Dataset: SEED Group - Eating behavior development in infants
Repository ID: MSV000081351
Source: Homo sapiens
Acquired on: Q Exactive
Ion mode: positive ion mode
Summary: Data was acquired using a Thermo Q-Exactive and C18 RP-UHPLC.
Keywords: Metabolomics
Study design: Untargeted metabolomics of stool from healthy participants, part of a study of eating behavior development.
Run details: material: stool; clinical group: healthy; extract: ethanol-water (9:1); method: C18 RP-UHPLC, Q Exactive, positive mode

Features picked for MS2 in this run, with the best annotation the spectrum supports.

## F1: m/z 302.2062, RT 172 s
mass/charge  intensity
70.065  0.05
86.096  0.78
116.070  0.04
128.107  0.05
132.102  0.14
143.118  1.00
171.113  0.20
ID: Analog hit: ValylIsoleucine | CCC(C)C(NC(=O)C(N)C(C)C)C(=O)O | [M+H]+ | delta +71.0371 | +C3H5NO. 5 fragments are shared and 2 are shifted. That gives C14H27N3O4 ([M+H]+). Treat the relationship as a lead only.
Fragment ions: 70.065: C4H8N+; 86.096: C5H12N+; 116.070: C5H10NO2+ (C9H18N2O2 lost); 132.102: C6H14NO2+ (C8H14N2O2 lost); 143.118: C7H15N2O+ (C7H13NO3 lost)

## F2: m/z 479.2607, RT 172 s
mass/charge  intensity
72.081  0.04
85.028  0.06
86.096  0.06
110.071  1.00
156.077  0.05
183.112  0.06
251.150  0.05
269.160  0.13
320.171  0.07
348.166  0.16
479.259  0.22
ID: The ion is C22H35N6O6+. Class: Polypeptides. (p = 0.94).
Fragment ions: 72.081: C4H10N+; 85.028: C4H5O2+; 86.096: C5H12N+; 110.071: C5H8N3+; 156.077: C6H10N3O2+; 183.112: C9H15N2O2+; 251.150: C12H19N4O2+; 269.160: C12H21N4O3+; 320.171: C15H22N5O3+ (C7H13NO3 lost); 348.166: C16H22N5O4+ (C6H13NO2 lost); 479.259: C22H35N6O6+ precursor

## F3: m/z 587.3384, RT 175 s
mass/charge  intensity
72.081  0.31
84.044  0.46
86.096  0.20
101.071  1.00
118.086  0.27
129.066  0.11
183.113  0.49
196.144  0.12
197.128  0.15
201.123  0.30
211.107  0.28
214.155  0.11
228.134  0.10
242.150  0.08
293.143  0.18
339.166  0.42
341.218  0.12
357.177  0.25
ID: C26H47N6O9+; most likely C26H46N6O9 as [M+H]+. No structure assigned. Class: Carboxylic acids and derivatives. (p = 0.96).
Fragment ions: 72.081: C4H10N+; 84.044: C4H6NO+; 86.096: C5H12N+; 101.071: C4H9N2O+; 118.086: C5H12NO2+; 129.066: C5H9N2O2+; 183.113: C9H15N2O2+; 196.144: C10H18N3O+; 197.128: C10H17N2O2+; 201.123: C9H17N2O3+; 211.107: C10H15N2O3+; 214.155: C10H20N3O2+; 228.134: C10H18N3O3+; 242.150: C11H20N3O3+; 339.166: C15H23N4O5+; 341.218: C16H29N4O4+; 357.177: C15H25N4O6+

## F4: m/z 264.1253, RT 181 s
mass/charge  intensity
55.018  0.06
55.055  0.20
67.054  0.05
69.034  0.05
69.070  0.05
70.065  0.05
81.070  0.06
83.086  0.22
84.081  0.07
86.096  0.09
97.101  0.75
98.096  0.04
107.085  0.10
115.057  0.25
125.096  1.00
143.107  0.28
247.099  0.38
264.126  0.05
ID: The ion is C11H22NO4S+. Class: Carboxylic acids and derivatives. (p = 1.00).
Fragment ions: 55.018: C3H3O+; 55.055: C4H7+; 67.054: C5H7+ (C6H15NO4S lost); 69.034: C4H5O+ (C7H17NO3S lost); 69.070: C5H9+ (C6H13NO4S lost); 70.065: C4H8N+ (C7H14O4S lost); 81.070: C6H9+ (C5H13NO4S lost); 83.086: C6H11+ (C5H11NO4S lost); 84.081: C5H10N+ (C6H12O4S lost); 86.096: C5H12N+ (C6H10O4S lost); 97.101: C7H13+ (C4H9NO4S lost); 98.096: C6H12N+ (C5H10O4S lost); 107.085: C8H11+ (C3H11NO4S lost); 115.057: C6H11S+ (C5H11NO4 lost); 125.096: C8H13O+ (C3H9NO3S lost); 143.107: C8H15O2+ (C3H7NO2S lost); 247.099: C11H19O4S+ (NH3 lost); 264.126: C11H22NO4S+ precursor

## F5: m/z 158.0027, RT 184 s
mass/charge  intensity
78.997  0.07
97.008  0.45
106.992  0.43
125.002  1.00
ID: No confident match or formula.

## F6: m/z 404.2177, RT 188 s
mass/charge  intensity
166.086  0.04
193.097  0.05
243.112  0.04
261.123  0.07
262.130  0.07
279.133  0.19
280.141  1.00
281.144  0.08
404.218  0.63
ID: C21H30N3O5+ fits the precursor and fragments; [M+H]+ of C21H29N3O5. Structure not assigned.
Fragment ions: 166.086: C9H12NO2+; 193.097: C10H13N2O2+; 243.112: C14H15N2O2+ (C7H15NO3 lost); 261.123: C14H17N2O3+ (C7H13NO2 lost); 279.133: C14H19N2O4+ (C7H11NO lost); 280.141: C14H20N2O4+•; 404.218: C21H30N3O5+ precursor

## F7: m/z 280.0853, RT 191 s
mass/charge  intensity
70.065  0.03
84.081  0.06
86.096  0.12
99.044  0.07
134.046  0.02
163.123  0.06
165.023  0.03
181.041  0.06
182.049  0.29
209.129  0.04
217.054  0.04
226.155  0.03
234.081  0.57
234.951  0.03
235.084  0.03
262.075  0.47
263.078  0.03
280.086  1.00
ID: C11H14N5O2S+; most likely C11H13N5O2S as [M+H]+. No structure assigned. Class: Imidazopyrimidines. (p = 0.95).
Possible structures for C11H13N5O2S [M+H]+ (probability): CSc1nc(NCC=C(C)C(=O)O)c2[nH]cnc2n1 (in silico): 22%; none of these: 78%
Fragment ions: 70.065: C4H8N+; 84.081: C5H10N+ (C6H4N4O2S lost); 99.044: C5H7O2+ (C6H7N5S lost); 134.046: C5H4N5+ (C6H10O2S lost); 165.023: C6H5N4S+ (C5H9NO2 lost); 182.049: C6H8N5S+ (C5H6O2 lost); 217.054: C10H9N4S+ (CH5NO2 lost); 234.081: C10H12N5S+ (CH2O2 lost); 262.075: C11H12N5OS+ (H2O lost); 280.086: C11H14N5O2S+ precursor

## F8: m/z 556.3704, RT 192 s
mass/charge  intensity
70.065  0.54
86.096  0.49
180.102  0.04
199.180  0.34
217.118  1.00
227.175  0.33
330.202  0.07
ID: C27H50N5O7+; most likely C27H49N5O7 as [M+H]+. No structure assigned. Class: Polypeptides. (p = 0.96).
Fragment ions: 70.065: C4H8N+; 86.096: C5H12N+; 180.102: C10H14NO2+; 199.180: C11H23N2O+; 217.118: C9H17N2O4+; 227.175: C12H23N2O2+; 330.202: C15H28N3O5+

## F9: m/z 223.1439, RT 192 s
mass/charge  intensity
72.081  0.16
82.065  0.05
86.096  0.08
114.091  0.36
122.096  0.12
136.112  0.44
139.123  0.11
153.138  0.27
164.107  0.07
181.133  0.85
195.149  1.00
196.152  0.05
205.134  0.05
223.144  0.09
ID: The ion is C12H19N2O2+. Class: Organooxygen compounds. (p = 1.00).
Fragment ions: 72.081: C4H10N+ (C8H9NO2 lost); 82.065: C5H8N+ (C7H11NO2 lost); 86.096: C5H12N+ (C7H7NO2 lost); 114.091: C6H12NO+ (C6H7NO lost); 122.096: C8H12N+ (C4H7NO2 lost); 136.112: C9H14N+ (C3H5NO2 lost); 139.123: C8H15N2+ (C4H4O2 lost); 153.138: C9H17N2+ (C3H2O2 lost); 164.107: C10H14NO+ (C2H5NO lost); 181.133: C10H17N2O+ (C2H2O lost); 195.149: C11H19N2O+ (CO lost); 205.134: C12H17N2O+ (H2O lost); 223.144: C12H19N2O2+ precursor

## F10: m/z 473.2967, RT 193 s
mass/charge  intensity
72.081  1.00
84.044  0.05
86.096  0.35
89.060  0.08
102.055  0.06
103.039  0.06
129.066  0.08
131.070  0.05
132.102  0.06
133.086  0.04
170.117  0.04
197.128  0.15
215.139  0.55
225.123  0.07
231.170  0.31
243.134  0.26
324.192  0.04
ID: C22H41N4O7+; most likely C22H40N4O7 as [M+H]+. No structure assigned. (p = 0.95).
Fragment ions: 72.081: C4H10N+; 84.044: C4H6NO+; 86.096: C5H12N+; 89.060: C4H9O2+; 102.055: C4H8NO2+; 103.039: C4H7O3+; 129.066: C5H9N2O2+; 131.070: C6H11O3+; 132.102: C6H14NO2+; 170.117: C9H16NO2+; 197.128: C10H17N2O2+; 215.139: C10H19N2O3+; 225.123: C11H17N2O3+; 231.170: C11H23N2O3+; 243.134: C11H19N2O4+; 324.192: C16H26N3O4+ (C6H15NO3 lost)

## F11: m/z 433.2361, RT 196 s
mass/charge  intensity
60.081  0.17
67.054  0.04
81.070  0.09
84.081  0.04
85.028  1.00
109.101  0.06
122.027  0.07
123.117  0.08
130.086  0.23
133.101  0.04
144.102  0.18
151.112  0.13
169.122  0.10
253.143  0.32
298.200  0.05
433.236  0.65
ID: C20H37N2O6S+; most likely C20H36N2O6S as [M+H]+. No structure assigned. (p = 0.93).
Possible structures for C20H36N2O6S [M+H]+ (probability): CCCCCC=CC(CC(=O)OC(CC(=O)[O-])C[N+](C)(C)C)SCC(N)C(=O)O (in silico): 14%; CCCCCC=CC(CC(=O)OC(CCC(=O)[O-])[N+](C)(C)C)SCC(N)C(=O)O (in silico): 3%; none of these: 83%
Fragment ions: 60.081: C3H10N+; 67.054: C5H7+; 81.070: C6H9+; 84.081: C5H10N+; 85.028: C4H5O2+; 109.101: C8H13+; 122.027: C3H8NO2S+; 123.117: C9H15+; 130.086: C6H12NO2+; 144.102: C7H14NO2+; 151.112: C10H15O+; 169.122: C10H17O2+; 253.143: C14H21O4+ (C6H16N2O2S lost); 298.200: C16H28NO4+ (C4H9NO2S lost); 433.236: C20H37N2O6S+ precursor

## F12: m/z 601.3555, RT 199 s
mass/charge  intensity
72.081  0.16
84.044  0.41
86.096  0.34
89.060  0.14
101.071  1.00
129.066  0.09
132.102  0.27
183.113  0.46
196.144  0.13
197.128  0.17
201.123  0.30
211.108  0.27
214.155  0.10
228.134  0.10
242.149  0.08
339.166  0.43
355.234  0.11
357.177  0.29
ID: C27H49N6O9+; most likely C27H48N6O9 as [M+H]+. No structure assigned. Class: Carboxylic acids and derivatives. (p = 0.98).
Fragment ions: 72.081: C4H10N+; 84.044: C4H6NO+; 86.096: C5H12N+; 89.060: C4H9O2+; 101.071: C4H9N2O+; 129.066: C5H9N2O2+; 132.102: C6H14NO2+; 183.113: C9H15N2O2+; 196.144: C10H18N3O+; 197.128: C10H17N2O2+; 201.123: C9H17N2O3+; 211.108: C10H15N2O3+; 214.155: C10H20N3O2+; 228.134: C10H18N3O3+; 242.149: C11H20N3O3+; 339.166: C15H23N4O5+; 355.234: C17H31N4O4+; 357.177: C15H25N4O6+

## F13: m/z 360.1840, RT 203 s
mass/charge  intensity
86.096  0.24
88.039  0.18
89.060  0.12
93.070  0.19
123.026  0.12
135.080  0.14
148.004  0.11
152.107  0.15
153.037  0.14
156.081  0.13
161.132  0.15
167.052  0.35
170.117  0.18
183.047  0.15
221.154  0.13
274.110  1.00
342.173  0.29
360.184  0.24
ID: C17H30NO5S+; most likely C17H29NO5S as [M+H]+. No structure assigned. (p = 0.93).
Fragment ions: 86.096: C5H12N+; 88.039: C3H6NO2+; 93.070: C7H9+; 123.026: C7H7S+; 135.080: C9H11O+; 152.107: C9H14NO+; 153.037: C8H9OS+; 156.081: C11H10N+; 161.132: C12H17+ (C5H13NO5S lost); 167.052: C9H11OS+ (C8H19NO4 lost); 170.117: C9H16NO2+ (C8H14O3S lost); 183.047: C9H11O2S+ (C8H19NO3 lost); 221.154: C14H21O2+ (C3H9NO3S lost); 274.110: C12H20NO4S+ (C5H10O lost); 342.173: C17H28NO4S+ (H2O lost); 360.184: C17H30NO5S+ precursor

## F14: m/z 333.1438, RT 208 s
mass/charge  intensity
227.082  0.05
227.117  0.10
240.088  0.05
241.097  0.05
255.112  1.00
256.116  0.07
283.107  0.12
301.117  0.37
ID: C17H21N2O5+; most likely C17H20N2O5 as [M+H]+. No structure assigned. (p = 0.99).
Fragment ions: 227.082: C13H11N2O2+ (C4H10O3 lost); 227.117: C14H15N2O+ (C3H6O4 lost); 241.097: C14H13N2O2+ (C3H8O3 lost); 255.112: C15H15N2O2+ (C2H6O3 lost); 283.107: C16H15N2O3+ (CH6O2 lost); 301.117: C16H17N2O4+ (CH4O lost)

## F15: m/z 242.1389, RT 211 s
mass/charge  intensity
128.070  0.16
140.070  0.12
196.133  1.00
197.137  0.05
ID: C12H20NO4+; most likely C12H19NO4 as [M+H]+. No structure assigned. Class: Carboxylic acids and derivatives. (p = 0.98).
Possible structures for C12H19NO4 [M+H]+ (probability): 2-(3-ethyl-4-hydroxy-5-oxo-2H-pyrrol-1-yl)hexanoic acid, CCCCC(C(=O)O)N1CC(CC)=C(O)C1=O: 5%; 4-methyl-2-(4-methyl-2,6-dioxopiperidin-1-yl)pentanoic acid, CC(C)CC(C(=O)O)N1C(=O)CC(C)CC1=O: 5%; 2-(2,7-dioxoazepan-1-yl)-3-methylpentanoic acid, CCC(C)C(C(=O)O)N1C(=O)CCCCC1=O: 4%; CC(=O)C1CCC(=O)N1C(CC(C)C)C(=O)O (in silico): 4%; none of these: 82%
Fragment ions: 128.070: C6H10NO2+ (C6H10O2 lost); 140.070: C7H10NO2+ (C5H10O2 lost); 196.133: C11H18NO2+ (CH2O2 lost)

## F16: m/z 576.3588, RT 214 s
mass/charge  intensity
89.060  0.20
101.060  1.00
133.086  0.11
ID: C25H54NO13+; most likely C25H50O13 as [M+NH4]+. No structure assigned. (p = 0.97).
Possible structures for C25H50O13 [M+NH4]+ (probability): COC(=O)CCCOCCOCCOCCOCCOCCOCCOCCOCCOCCOCCO (in silico): 7%; CCOC(=O)CCOCCOCCOCCOCCOCCOCCOCCOCCOCCOCCO: 5%; COCCOCCOCCOCCOCCOCCOCCOCCOCCOCCOCCC(=O)OC: 3%; none of these: 85%
Fragment ions: 89.060: C4H9O2+; 101.060: C5H9O2+

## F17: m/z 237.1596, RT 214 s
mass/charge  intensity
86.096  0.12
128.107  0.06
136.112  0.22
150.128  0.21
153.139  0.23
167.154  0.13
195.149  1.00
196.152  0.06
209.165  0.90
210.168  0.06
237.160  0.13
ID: The ion is C13H21N2O2+. (p = 0.93).
Fragment ions: 86.096: C5H12N+ (C8H9NO2 lost); 128.107: C7H14NO+ (C6H7NO lost); 136.112: C9H14N+ (C4H7NO2 lost); 150.128: C10H16N+ (C3H5NO2 lost); 153.139: C9H17N2+ (C4H4O2 lost); 167.154: C10H19N2+ (C3H2O2 lost); 195.149: C11H19N2O+ (C2H2O lost); 209.165: C12H21N2O+ (CO lost); 237.160: C13H21N2O2+ precursor

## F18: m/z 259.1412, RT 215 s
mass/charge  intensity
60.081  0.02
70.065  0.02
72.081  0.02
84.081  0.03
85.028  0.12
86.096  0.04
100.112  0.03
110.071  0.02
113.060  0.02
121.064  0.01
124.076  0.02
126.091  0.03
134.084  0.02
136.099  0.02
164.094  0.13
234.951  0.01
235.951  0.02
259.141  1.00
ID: The ion is C13H20N2NaO2+. Another ion of the same compound would help confirm this. (p = 0.91).
Fragment ions: 60.081: C3H10N+ (C10H10NNaO2 lost); 70.065: C4H8N+ (C9H12NNaO2 lost); 72.081: C4H10N+ (C9H10NNaO2 lost); 84.081: C5H10N+ (C8H10NNaO2 lost); 85.028: C4H5O2+ (C9H15N2Na lost); 86.096: C5H12N+ (C8H8NNaO2 lost); 100.112: C6H14N+ (C7H6NNaO2 lost); 113.060: C6H9O2+ (C7H11N2Na lost); 121.064: C8H9O+ (C5H11N2NaO lost); 124.076: C7H10NO+ (C6H10NNaO lost); 126.091: C7H12NO+ (C6H8NNaO lost); 134.084: C8H10N2+•; 136.099: C8H12N2+•; 164.094: C9H12N2O+•; 259.141: C13H20N2NaO2+ precursor

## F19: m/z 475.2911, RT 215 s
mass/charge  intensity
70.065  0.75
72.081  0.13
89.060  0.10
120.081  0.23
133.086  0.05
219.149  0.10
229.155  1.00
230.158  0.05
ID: The ion is C25H39N4O5+. (p = 1.00).
Fragment ions: 70.065: C4H8N+; 72.081: C4H10N+; 120.081: C8H10N+; 219.149: C13H19N2O+; 229.155: C11H21N2O3+

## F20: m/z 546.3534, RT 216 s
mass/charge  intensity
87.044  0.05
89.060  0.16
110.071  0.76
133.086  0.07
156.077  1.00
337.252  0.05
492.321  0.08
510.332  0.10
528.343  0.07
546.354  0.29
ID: C30H48N3O6+; most likely C30H47N3O6 as [M+H]+. No structure assigned. (p = 0.97).
Possible structures for C30H47N3O6 [M+H]+ (probability): His-CA, CC(CCC(=O)NC(Cc1cnc[nH]1)C(=O)O)C1CCC2C3C(O)CC4CC(O)CCC4(C)C3CC(O)C12C: 14%; His-bMCA, CC(CCC(=O)NC(Cc1cnc[nH]1)C(=O)O)C1CCC2C3C(O)C(O)C4CC(O)CCC4(C)C3CCC12C (in silico): 8%; none of these: 78%
Fragment ions: 87.044: C4H7O2+; 110.071: C5H8N3+; 156.077: C6H10N3O2+; 337.252: C24H33O+; 492.321: C30H42N3O3+ (3 H2O lost); 510.332: C30H44N3O4+ (2 H2O lost); 528.343: C30H46N3O5+ (H2O lost); 546.354: C30H48N3O6+ precursor

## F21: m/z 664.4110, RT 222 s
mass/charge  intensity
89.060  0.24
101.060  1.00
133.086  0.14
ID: C29H62NO15+; most likely C29H58O15 as [M+NH4]+. No structure assigned. (p = 0.98).
Possible structures for C29H58O15 [M+NH4]+ (probability): CCOC(=O)CCOCCOCCOCCOCCOCCOCCOCCOCCOCCOCCOCCOCCO: 43%; OCCOCCOCCOCCOCCOCCOCCOCCOCCOCCOCCOCCOCCOCC1CO1: 5%; CC1(C)OCC(COCOCCOCCOCCOCCOCCOCCOCCOCCOCCOCCOCCO)O1: 5%; none of these: 47%
Fragment ions: 89.060: C4H9O2+; 101.060: C5H9O2+

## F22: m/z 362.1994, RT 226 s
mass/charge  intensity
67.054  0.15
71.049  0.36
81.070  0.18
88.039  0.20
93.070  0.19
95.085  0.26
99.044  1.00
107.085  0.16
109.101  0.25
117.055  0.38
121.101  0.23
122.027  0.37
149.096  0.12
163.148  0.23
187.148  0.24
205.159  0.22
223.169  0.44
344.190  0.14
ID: C17H32NO5S+; most likely C17H31NO5S as [M+H]+. No structure assigned. (p = 0.78).
Fragment ions: 67.054: C5H7+; 71.049: C4H7O+; 81.070: C6H9+; 88.039: C3H6NO2+; 93.070: C7H9+; 95.085: C7H11+; 99.044: C5H7O2+; 107.085: C8H11+; 109.101: C8H13+; 117.055: C5H9O3+; 121.101: C9H13+; 122.027: C3H8NO2S+; 149.096: C10H13O+; 163.148: C12H19+ (C5H13NO5S lost); 187.148: C14H19+ (C3H13NO5S lost); 205.159: C14H21O+ (C3H11NO4S lost); 223.169: C14H23O2+ (C3H9NO3S lost)

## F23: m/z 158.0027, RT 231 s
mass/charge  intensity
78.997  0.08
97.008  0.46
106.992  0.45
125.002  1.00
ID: Unknown.

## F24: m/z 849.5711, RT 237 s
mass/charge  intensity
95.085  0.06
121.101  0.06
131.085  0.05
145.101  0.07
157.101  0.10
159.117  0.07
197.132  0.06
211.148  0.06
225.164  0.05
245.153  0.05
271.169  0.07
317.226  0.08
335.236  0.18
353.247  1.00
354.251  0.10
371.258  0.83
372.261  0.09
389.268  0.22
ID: The ion is C48H81O12+. Class: Steroids and steroid derivatives. (p = 1.00).
Possible structures for C24H40O6 [2M+H]+ (probability): CC(CCC(=O)O)C1CCC2C3C(O)C(O)C4CC(O)CCC4(C)C3CC(O)C12C: 30%; 1beta-Hydroxycholic acid, CC(CCC(=O)O)C1CCC2C3C(O)CC4CC(O)CC(O)C4(C)C3CC(O)C12C: 7%; 2b-Hydroxycholate, CC(CCC(=O)O)C1CCC2C3C(O)CC4CC(O)C(O)CC4(C)C3CC(O)C12C: 6%; CC(CCC(=O)O)C1CCC2C3C(O)CC4(O)CC(O)CCC4(C)C3CC(O)C12C: 4%; none of these: 53%
Fragment ions: 95.085: C7H11+; 121.101: C9H13+; 131.085: C10H11+; 145.101: C11H13+; 157.101: C12H13+; 159.117: C12H15+; 197.132: C15H17+; 211.148: C16H19+; 225.164: C17H21+; 245.153: C16H21O2+; 271.169: C18H23O2+; 317.226: C24H29+; 335.236: C24H31O+; 353.247: C24H33O2+; 371.258: C24H35O3+; 389.268: C24H37O4+

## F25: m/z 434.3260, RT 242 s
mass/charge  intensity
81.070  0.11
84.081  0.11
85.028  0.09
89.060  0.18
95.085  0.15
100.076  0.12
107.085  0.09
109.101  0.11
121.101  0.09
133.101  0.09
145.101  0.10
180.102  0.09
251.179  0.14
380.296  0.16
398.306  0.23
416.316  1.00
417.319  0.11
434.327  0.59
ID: The ion is C26H44NO4+. Class: Steroids and steroid derivatives. (p = 1.00).
Fragment ions: 81.070: C6H9+; 84.081: C5H10N+; 85.028: C4H5O2+; 95.085: C7H11+; 100.076: C5H10NO+; 107.085: C8H11+; 109.101: C8H13+; 121.101: C9H13+; 145.101: C11H13+; 180.102: C10H14NO2+; 380.296: C26H38NO+ (3 H2O lost); 398.306: C26H40NO2+ (2 H2O lost); 416.316: C26H42NO3+ (H2O lost); 434.327: C26H44NO4+ precursor

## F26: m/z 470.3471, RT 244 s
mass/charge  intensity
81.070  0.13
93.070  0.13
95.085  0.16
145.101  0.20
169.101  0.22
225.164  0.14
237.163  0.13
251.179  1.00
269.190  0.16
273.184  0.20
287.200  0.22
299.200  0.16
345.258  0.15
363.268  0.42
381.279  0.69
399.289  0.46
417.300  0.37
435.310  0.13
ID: C26H48NO6+; most likely C26H44O6 as [M+NH4]+. No structure assigned. Class: Steroids and steroid derivatives. (p = 0.94).
Possible structures for C26H44O6 [M+NH4]+ (probability): CCC1C(O)C2C(CC(O)C3(C)C2CC(O)C3C(C)CCC(=O)O)C2(C)CCC(O)CC12: 9%; CC(C=CC(C)C1CC(O)C2C1(C)CCC1C3(C)CCC(O)C(O)C3C(O)CC12O)CO: 3%; none of these: 88%
Fragment ions: 81.070: C6H9+; 93.070: C7H9+; 95.085: C7H11+; 145.101: C11H13+; 169.101: C13H13+; 225.164: C17H21+; 237.163: C18H21+; 251.179: C19H23+; 381.279: C26H37O2+ (H11NO4 lost); 399.289: C26H39O3+ (H9NO3 lost); 417.300: C26H41O4+ (2 H2O + NH3 lost); 435.310: C26H43O5+ (H2O + NH3 lost)

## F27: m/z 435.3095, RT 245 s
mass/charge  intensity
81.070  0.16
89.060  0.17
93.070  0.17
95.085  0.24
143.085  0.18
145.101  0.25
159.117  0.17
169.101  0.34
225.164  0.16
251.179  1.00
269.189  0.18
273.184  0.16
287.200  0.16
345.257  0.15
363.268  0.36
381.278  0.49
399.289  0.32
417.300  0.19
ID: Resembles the [M+H]+ spectrum of cholic acid (CC(CCC(=O)O)C1CCC2C3C(O)CC4CC(O)CCC4(C)C3CC(O)C12C, m/z 409.2949); the precursor differs by +C2H2. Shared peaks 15, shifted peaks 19. Likely C26H42O5, observed as [M+H]+. The formula is firmer than the structure.
Fragment ions: 93.070: C7H9+; 95.085: C7H11+; 143.085: C11H11+; 145.101: C11H13+; 159.117: C12H15+; 169.101: C13H13+; 225.164: C17H21+; 273.184: C18H25O2+ (C8H18O3 lost); 287.200: C19H27O2+ (C7H16O3 lost); 345.257: C26H33+ (H10O5 lost); 363.268: C26H35O+ (H8O4 lost); 381.278: C26H37O2+ (3 H2O lost); 399.289: C26H39O3+ (2 H2O lost)

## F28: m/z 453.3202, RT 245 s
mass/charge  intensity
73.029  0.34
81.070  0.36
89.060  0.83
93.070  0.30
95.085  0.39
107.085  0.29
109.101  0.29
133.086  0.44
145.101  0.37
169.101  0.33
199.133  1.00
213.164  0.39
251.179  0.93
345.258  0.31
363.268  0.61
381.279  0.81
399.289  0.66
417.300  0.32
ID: The ion is C26H45O6+. Class: Steroids and steroid derivatives. (p = 0.99).
Fragment ions: 73.029: C3H5O2+; 81.070: C6H9+; 93.070: C7H9+; 95.085: C7H11+; 107.085: C8H11+; 109.101: C8H13+; 145.101: C11H13+; 169.101: C13H13+; 199.133: C11H19O3+; 213.164: C16H21+; 363.268: C26H35O+ (H10O5 lost); 381.279: C26H37O2+ (H8O4 lost); 399.289: C26H39O3+ (3 H2O lost); 417.300: C26H41O4+ (2 H2O lost)

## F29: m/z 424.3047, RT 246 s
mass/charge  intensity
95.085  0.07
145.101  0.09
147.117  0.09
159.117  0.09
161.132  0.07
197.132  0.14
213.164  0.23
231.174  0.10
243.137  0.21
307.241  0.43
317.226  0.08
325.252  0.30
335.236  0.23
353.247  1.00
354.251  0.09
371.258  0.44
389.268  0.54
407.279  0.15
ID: 3-alpha-7-beta-12-keto, CC(CCC(=O)O)C1CCC2C3C(O)CC4CC(O)CCC4(C)C3CC(=O)C12C or a close isomer (C24H38O5, [M+NH4]+). Class: Steroids and steroid derivatives. (p = 0.93).
Possible structures for C24H38O5 [M+NH4]+ (probability): 3-alpha-7-beta-12-keto, CC(CCC(=O)O)C1CCC2C3C(O)CC4CC(O)CCC4(C)C3CC(=O)C12C: 40%; none of these: 60%
Fragment ions: 95.085: C7H11+; 145.101: C11H13+; 147.117: C11H15+; 159.117: C12H15+; 161.132: C12H17+; 197.132: C15H17+; 213.164: C16H21+; 231.174: C16H23O+ (C8H19NO4 lost); 307.241: C23H31+ (CH11NO5 lost); 325.252: C23H33O+ (CH9NO4 lost); 335.236: C24H31O+ (H11NO4 lost); 353.247: C24H33O2+ (H9NO3 lost); 371.258: C24H35O3+ (2 H2O + NH3 lost); 389.268: C24H37O4+ (H2O + NH3 lost); 407.279: C24H39O5+ (NH3 lost)
